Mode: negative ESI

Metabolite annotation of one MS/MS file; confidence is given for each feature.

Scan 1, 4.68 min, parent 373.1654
373.1649/100% (C21H25O6- (precursor)), 117.0194/37% (C4H5O4-), 229.1595/17% (C16H21O-)
273.1497/16% (C17H21O3-), 355.1539/7%, 255.1394/6% (C17H19O2-)
73.0294/6% (C3H5O2-), 285.1849/3%, 267.1746/3% (C19H23O-)
123.0815/2% (C8H11O-), 211.1483/2% (C16H19-), 329.1758/2% (C20H25O4- (CO2 lost))
-> Composition C21H25O6-; not identified further.

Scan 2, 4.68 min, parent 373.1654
373.1652/100% (C21H25O6- (precursor)), 117.0194/29% (C4H5O4-), 273.1499/15% (C17H21O3-)
229.1597/12% (C16H21O-), 355.1543/12% (C21H23O5- (H2O lost)), 255.1391/11% (C17H19O2-)
73.0292/6% (C3H5O2-), 267.1758/4% (C19H23O-), 285.1856/3% (C19H25O2- (C2O4 lost))
211.1494/3% (C16H19-)
-> Composition C21H25O6-; not identified further.

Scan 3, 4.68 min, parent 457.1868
457.1872/100% (C25H29O8- (precursor)), 117.0194/68% (C4H5O4-), 313.1810/55% (C20H25O3-)
357.1711/12% (C21H25O5-), 369.2080/11% (C23H29O4- (C2O4 lost)), 413.1966/11% (C24H29O6- (CO2 lost))
73.0293/10% (C3H5O2-), 269.1909/4% (C19H25O-), 411.1818/3% (C24H27O6- (CH2O2 lost))
71.0137/3% (C3H3O2-), 351.1978/2%, 271.1709/2%
295.1703/2%, 325.2175/2%, 333.1863/1%
255.1389/1%, 251.1817/1%, 74.0267/1%
-> Composition C25H29O8-; not identified further.

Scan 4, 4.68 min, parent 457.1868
457.1870/100% (C25H29O8- (precursor)), 413.1969/57% (C24H29O6- (CO2 lost)), 117.0194/12% (C4H5O4-)
357.1710/8% (C21H25O5-), 313.1810/6% (C20H25O3-), 371.1862/4% (C22H27O5- (C3H2O3 lost))
369.2124/4%, 87.0087/3% (C3H3O3-)
-> Composition C25H29O8-; not identified further.

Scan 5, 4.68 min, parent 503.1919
457.1870/100% (C25H29O8- (CH2O2 lost)), 117.0194/59% (C4H5O4-), 503.1918/44% (C26H31O10- (precursor))
313.1809/40% (C20H25O3-), 73.0294/11% (C3H5O2-), 413.1961/8% (C24H29O6- (C2H2O4 lost))
357.1704/7% (C21H25O5-), 369.2083/7%, 411.1813/4%
269.1901/3%
-> Composition C26H31O10-; not identified further.

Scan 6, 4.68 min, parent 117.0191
73.0293/100% (C3H5O2- (CO2 lost)), 99.9258/58%, 71.0137/33% (C3H3O2- (CH2O2 lost))
-> Composition C4H5O4-; not identified further.

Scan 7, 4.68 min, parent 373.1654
373.1650/100% (C21H25O6- (precursor)), 117.0196/27% (C4H5O4-), 273.1499/14% (C17H21O3-)
355.1542/13% (C21H23O5- (H2O lost)), 255.1393/11% (C17H19O2-), 229.1598/11% (C16H21O-)
-> Composition C21H25O6-; not identified further.

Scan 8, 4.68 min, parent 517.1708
471.1659/100% (C25H27O9- (CH2O2 lost)), 517.1710/62% (C26H29O11- (precursor)), 181.0142/31% (C8H5O5-)
427.1759/26% (C24H27O7- (C2H2O4 lost)), 109.0296/20% (C6H5O2-), 383.1864/7% (C23H27O5-)
-> Composition C26H29O11-; not identified further.

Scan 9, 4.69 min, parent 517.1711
471.1667/100% (C25H27O9- (CH2O2 lost)), 517.1721/62% (C26H29O11- (precursor)), 181.0145/27% (C8H5O5-)
427.1767/27% (C24H27O7- (C2H2O4 lost)), 109.0296/18% (C6H5O2-), 383.1873/9% (C23H27O5-)
-> Composition C26H29O11-; not identified further.

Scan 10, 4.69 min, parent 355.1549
355.1554/100% (C21H23O5- (precursor)), 255.1392/47% (C17H19O2-), 267.1755/23% (C19H23O- (C2O4 lost))
311.1655/15% (C20H23O3- (CO2 lost)), 117.0194/10% (C4H5O4-), 211.1493/10% (C16H19-)
251.1443/5% (C18H19O-), 265.1602/3% (C19H21O- (C2H2O4 lost)), 249.1653/2% (C19H21-)
73.0293/2%, 284.1418/1%, 225.1278/1%
252.1522/1%, 237.1292/1%, 113.0243/1%
283.1709/1%, 239.1447/1%, 281.1539/1%
-> Composition C21H23O5-; not identified further.

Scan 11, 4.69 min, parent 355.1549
355.1562/100% (C21H23O5- (precursor)), 255.1392/61% (C17H19O2-), 267.1754/21% (C19H23O- (C2O4 lost))
311.1654/14% (C20H23O3- (CO2 lost)), 211.1494/13% (C16H19-), 117.0194/12% (C4H5O4-)
251.1440/6% (C18H19O-), 265.1601/4% (C19H21O- (C2H2O4 lost)), 337.1077/3%
73.0292/3% (C3H5O2-)
-> Composition C21H23O5-; not identified further.

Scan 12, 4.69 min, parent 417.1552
355.1553/100% (C21H23O5- (CH2O3 lost)), 417.1534/91% (C22H25O8- (precursor)), 117.0195/44% (C4H5O4-)
205.0872/42% (C12H13O3-), 229.1596/29% (C16H21O-), 255.1391/26% (C17H19O2-)
373.1642/19%, 149.0610/15% (C9H9O2-), 267.1747/10% (C19H23O-)
-> Composition C22H25O8-; not identified further.

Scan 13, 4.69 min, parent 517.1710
471.1661/100% (C25H27O9- (CH2O2 lost)), 517.1709/61% (C26H29O11- (precursor)), 427.1759/28% (C24H27O7- (C2H2O4 lost))
181.0144/28% (C8H5O5-), 109.0296/18% (C6H5O2-), 383.1866/9% (C23H27O5-)
87.0087/4% (C3H3O3-)
-> Composition C26H29O11-; not identified further.

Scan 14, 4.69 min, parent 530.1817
366.1348/100% (C21H20NO5-), 530.1821/87% (C30H28NO8- (precursor)), 351.1114/48% (C20H17NO5-•)
486.1924/45% (C29H28NO6- (CO2 lost)), 175.0277/12% (C9H5NO3-•), 352.1192/11% (C20H18NO5-)
471.1693/8%, 334.1089/7% (C20H16NO4-), 176.0354/5% (C9H6NO3-)
454.1644/3%
-> C30H28NO8-; most likely C30H29NO8 as [M-H]-. No structure assigned.

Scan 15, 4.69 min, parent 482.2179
220.0616/100% (C11H10NO4-), 413.1483/50% (C22H23NO7-•), 123.0452/26% (C7H7O2-)
193.0870/24% (C11H13O3-), 190.0511/17% (C10H8NO3-), 202.0512/17% (C11H8NO3-)
176.0351/14% (C9H6NO3-), 343.1065/14% (C18H17NO6-•), 175.0273/13% (C9H5NO3-•)
219.0538/10%, 342.0982/8% (C18H16NO6-), 121.0296/7% (C7H5O2-)
482.2182/6% (C27H32NO7- (precursor)), 160.0406/6% (C9H6NO2-), 189.0434/5%
97.0295/5% (C5H5O2-), 298.0725/4%, 135.0452/3%
-> C27H32NO7-; most likely C27H33NO7 as [M-H]-. No structure assigned.

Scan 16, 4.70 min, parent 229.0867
229.0869/100% (C14H13O3- (precursor)), 123.0451/10% (C7H7O2-), 78.9188/3%
187.0763/3% (C12H11O2- (C2H2O lost))
-> C14H13O3-; most likely C14H14O3 as [M-H]-. No structure assigned.
Ranked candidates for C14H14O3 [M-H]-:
  Dihydroresveratrol, Oc1ccc(CCc2cc(O)cc(O)c2)cc1 (15%)
  Demethylbatatasin IV, Oc1cc(O)cc(CCc2ccccc2O)c1 (4%)
  none of these (81%)

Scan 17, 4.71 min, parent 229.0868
229.0872/100% (C14H13O3- (precursor)), 123.0452/11% (C7H7O2-), 78.9187/4%
187.0764/3% (C12H11O2- (C2H2O lost))
-> C14H13O3-; most likely C14H14O3 as [M-H]-. No structure assigned.
Ranked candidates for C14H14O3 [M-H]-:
  Dihydroresveratrol, Oc1ccc(CCc2cc(O)cc(O)c2)cc1 (15%)
  Demethylbatatasin IV, Oc1cc(O)cc(CCc2ccccc2O)c1 (4%)
  none of these (81%)

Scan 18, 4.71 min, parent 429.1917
429.1918/100% (C24H29O7- (precursor)), 357.2078/54% (C22H29O4- (C2O3 lost)), 181.0508/11% (C9H9O4-)
182.0585/10% (C9H10O4-•), 325.1806/6% (C21H25O3-), 164.0481/6% (C9H8O3-•)
351.1599/4% (C22H23O4- (C2H6O3 lost)), 369.1706/4% (C22H25O5- (C2H4O2 lost))
-> C24H29O7-; most likely C24H30O7 as [M-H]-. No structure assigned.

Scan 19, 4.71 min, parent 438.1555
438.1557/100% (C24H24NO7- (precursor)), 394.1660/69% (C23H24NO5- (CO2 lost)), 379.1426/35% (C22H21NO5-•)
366.1347/26% (C21H20NO5- (C3H4O2 lost)), 202.0511/14% (C11H8NO3-), 175.0765/12% (C11H11O2-)
362.1398/9% (C22H20NO4- (C2H4O3 lost)), 351.1115/9% (C20H17NO5-•), 335.1533/3%
204.0668/3% (C11H10NO3-), 310.0723/2%, 364.1189/2%
320.1292/2%, 175.0280/2%, 369.1230/2%
217.0748/1%, 176.0355/1%, 361.1327/1%
-> C24H24NO7-; most likely C24H25NO7 as [M-H]-. No structure assigned.

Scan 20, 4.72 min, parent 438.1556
438.1558/100% (C24H24NO7- (precursor)), 394.1663/83% (C23H24NO5- (CO2 lost)), 379.1428/43% (C22H21NO5-•)
366.1349/37% (C21H20NO5- (C3H4O2 lost)), 202.0512/19% (C11H8NO3-), 175.0766/15% (C11H11O2-)
351.1117/13% (C20H17NO5-•), 362.1401/12% (C22H20NO4- (C2H4O3 lost)), 369.1232/5%
204.0669/3% (C11H10NO3-), 335.1531/3%, 310.0720/3% (C17H12NO5-)
364.1196/3%, 175.0283/3%, 320.1300/3%
176.0355/2%, 217.0745/2%
-> Composition C24H24NO7-; not identified further.

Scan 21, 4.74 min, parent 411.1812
411.1818/100% (C24H27O6- (precursor)), 367.1918/52% (C23H27O4- (CO2 lost)), 323.2021/7% (C22H27O2- (C2O4 lost))
305.1914/5% (C22H25O-), 309.1500/4% (C20H21O3-), 87.0087/3% (C3H3O3-)
265.1594/3% (C19H21O-), 271.1707/2% (C18H23O2-), 161.0974/2% (C11H13O-)
151.0766/2% (C9H11O2-), 349.1814/2%, 135.0817/2%
267.1755/2%, 295.2073/2%, 189.1288/2%
290.1679/1%, 325.1818/1%, 113.0244/1%
-> Composition C24H27O6-; not identified further.

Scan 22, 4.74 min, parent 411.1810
411.1815/100% (C24H27O6- (precursor)), 113.0245/10% (C5H5O3-), 351.1603/10% (C22H23O4- (C2H4O2 lost))
337.1075/9% (C20H17O5- (C4H10O lost)), 337.1456/9%, 352.1680/9% (C22H24O4-•)
167.0713/8% (C9H11O3-), 309.1138/7% (C19H17O4-), 321.1134/5% (C20H17O4- (C4H10O2 lost))
369.1709/5% (C22H25O5- (C2H2O lost)), 323.0926/5% (C19H15O5- (C5H12O lost)), 295.0972/4% (C18H15O4-)
123.0453/3% (C7H7O2-), 338.1160/3% (C20H18O5-•), 293.1184/2% (C19H17O3-)
365.1755/2% (C23H25O4- (CH2O2 lost)), 159.0815/2% (C11H11O-), 320.1057/2% (C20H16O4-•)
-> Composition C24H27O6-; not identified further.

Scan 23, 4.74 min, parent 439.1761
411.1810/100% (C24H27O6- (CO lost)), 439.1761/53% (C25H27O7- (precursor)), 412.1846/27%
413.1863/3%
-> C25H27O7-; most likely C25H28O7 as [M-H]-. No structure assigned. Class: Flavonoids.

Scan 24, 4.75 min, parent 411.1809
411.1814/100% (C24H27O6- (precursor)), 367.1914/43% (C23H27O4- (CO2 lost)), 323.2016/6% (C22H27O2- (C2O4 lost))
305.1910/4% (C22H25O-), 309.1496/3% (C20H21O3-), 87.0087/2% (C3H3O3-)
161.0972/2% (C11H13O-), 265.1592/2% (C19H21O-), 271.1708/2% (C18H23O2-)
267.1755/1%, 349.1810/1%, 151.0764/1%
135.0817/1%, 189.1284/1%, 295.2066/1%
325.1816/1%, 290.1675/1%, 369.1699/1%
-> Composition C24H27O6-; not identified further.

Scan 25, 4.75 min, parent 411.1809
411.1812/100% (C24H27O6- (precursor)), 352.1680/5% (C22H24O4-•), 113.0245/3% (C5H5O3-)
369.1710/3% (C22H25O5- (C2H2O lost)), 167.0713/2% (C9H11O3-), 393.1707/2% (C24H25O5- (H2O lost))
379.1377/2%, 338.1160/2% (C20H18O5-•), 367.1920/1% (C23H27O4- (CO2 lost))
351.1603/1% (C22H23O4- (C2H4O2 lost)), 365.1750/1% (C23H25O4- (CH2O2 lost)), 337.1078/1% (C20H17O5- (C4H10O lost))
297.1492/1% (C19H21O3-), 337.1456/1% (C21H21O4- (C3H6O2 lost)), 133.1023/1% (C10H13-)
396.1572/1% (C23H24O6-•)
-> Composition C24H27O6-; not identified further.

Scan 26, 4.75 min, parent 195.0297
195.0299/100% (C9H7O5- (precursor)), 177.0194/41% (C9H5O4- (H2O lost)), 123.0452/40% (C7H7O2- (C2O3 lost))
151.0401/28% (C8H7O3- (CO2 lost))
-> Composition C9H7O5-; not identified further.

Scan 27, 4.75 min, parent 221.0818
221.0821/100% (C12H13O4- (precursor)), 177.0923/36% (C11H13O2- (CO2 lost)), 203.0716/32% (C12H11O3- (H2O lost))
121.0296/5% (C7H5O2-), 109.0296/2% (C6H5O2-), 159.0816/1%
108.0218/1%, 175.0769/1%, 134.0372/1%
-> Composition C12H13O4-; not identified further.

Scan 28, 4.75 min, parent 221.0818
221.0821/100% (C12H13O4- (precursor)), 177.0923/37% (C11H13O2- (CO2 lost)), 203.0716/31% (C12H11O3- (H2O lost))
121.0295/5% (C7H5O2-), 109.0295/2% (C6H5O2-), 99.0453/2% (C5H7O2-)
159.0816/1%, 175.0772/1%
-> Composition C12H13O4-; not identified further.

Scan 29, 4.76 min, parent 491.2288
491.2294/100% (C26H35O9- (precursor)), 87.0088/62% (C3H3O3-), 289.1193/8%
389.1976/7% (C22H29O6-), 371.1867/6% (C22H27O5-)
-> Composition C26H35O9-; not identified further.
